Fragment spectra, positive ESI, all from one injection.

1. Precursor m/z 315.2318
85.0649: 0.81 = C5H9O+
95.0855: 0.35 = C7H11+
107.0855: 0.35 = C8H11+
109.1013: 0.34 = C8H13+
121.1026: 0.32
133.1013: 0.35 = C10H13+
145.1012: 0.45 = C11H13+
147.0807: 0.39 = C10H11O+
159.1167: 0.50 = C12H15+
163.1116: 0.36 = C11H15O+
215.1432: 0.42 = C15H19O+
223.1486: 0.35
269.1897: 0.63 = C19H25O+ (loss of C2H6O)
279.2103: 0.39 = C21H27+ (loss of 2 H2O)
297.2197: 1.00 = C21H29O+ (loss of H2O)
298.2239: 0.33
299.2408: 0.53
315.2359: 0.34 = precursor
Identity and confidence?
The ion is C21H31O2+. Likely class: Steroids and steroid derivatives. Elutes at 194 s.
Candidates, with the chance of each: 7-Dehydropregnenolone, CC(=O)C1CCC2C3=CC=C4CC(O)CCC4(C)C3CCC12C as [M+H]+, p=0.23 | Alfaxalone, CC(=O)C1CCC2C3CCC4CC(O)CCC4(C)C3C(=O)CC12C as [M+H-H2O]+, p=0.14 | 7alpha-hydroxypregnenolone, CC(=O)C1CCC2C3C(O)C=C4CC(O)CCC4(C)C3CCC12C as [M+H-H2O]+, p=0.03 | something else, p=0.60

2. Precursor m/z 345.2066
81.0700: 0.15 = C6H9+
95.0854: 0.14 = C7H11+
105.0699: 0.23 = C8H9+
107.0856: 0.19 = C8H11+
119.0855: 0.14 = C9H11+
126.0236: 0.19
147.1169: 0.33 = C11H15+
151.0755: 0.25 = C9H11O2+
157.1013: 0.14 = C12H13+
159.1170: 0.12 = C12H15+
175.1118: 1.00 = C12H15O+
176.1156: 0.14
177.1277: 0.21 = C12H17O+
202.0171: 0.17
202.0841: 0.24
282.1148: 0.18
327.2008: 0.19
345.2058: 0.81 = precursor
Which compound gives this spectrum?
The ion is C21H29O4+. Elutes at 191 s.

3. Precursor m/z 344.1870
69.0702: 0.14 = C5H9+
81.0700: 0.27 = C6H9+
93.0699: 0.15 = C7H9+
95.0855: 0.39 = C7H11+
107.0855: 0.45 = C8H11+
109.1012: 0.40 = C8H13+
121.1013: 1.00 = C9H13+
122.1061: 0.13
123.1167: 0.15 = C9H15+
126.0221: 0.63 = C2H8NO3S+
135.1171: 0.17 = C10H15+
147.1188: 0.12
159.1167: 0.14 = C12H15+
163.1116: 0.21 = C11H15O+
177.1275: 0.42 = C12H17O+
177.1640: 0.31 = C13H21+
219.1393: 0.15 = C14H19O2+
219.1742: 0.33 = C15H23O+
Identity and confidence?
Ion C17H30NO4S+, likely [M+H]+ of C17H29NO4S; structure open. Elutes at 201 s.

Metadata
Organism: Mus musculus
Mass spectrometer: Q-Exactive
Preparation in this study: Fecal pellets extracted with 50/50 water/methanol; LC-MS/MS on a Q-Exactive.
Setting: On counter
Dose: 8 weeks
Time: collection 2
Cage: 3
Genotype: LDLR knockout
Medium: high-fat diet
Treatment: room air control
Extract: 50/50 water/methanol
Latitude and longitude as deposited: 32.84 N, 117.26 W
Material: feces
Project: Mouse Fecal Metabolites
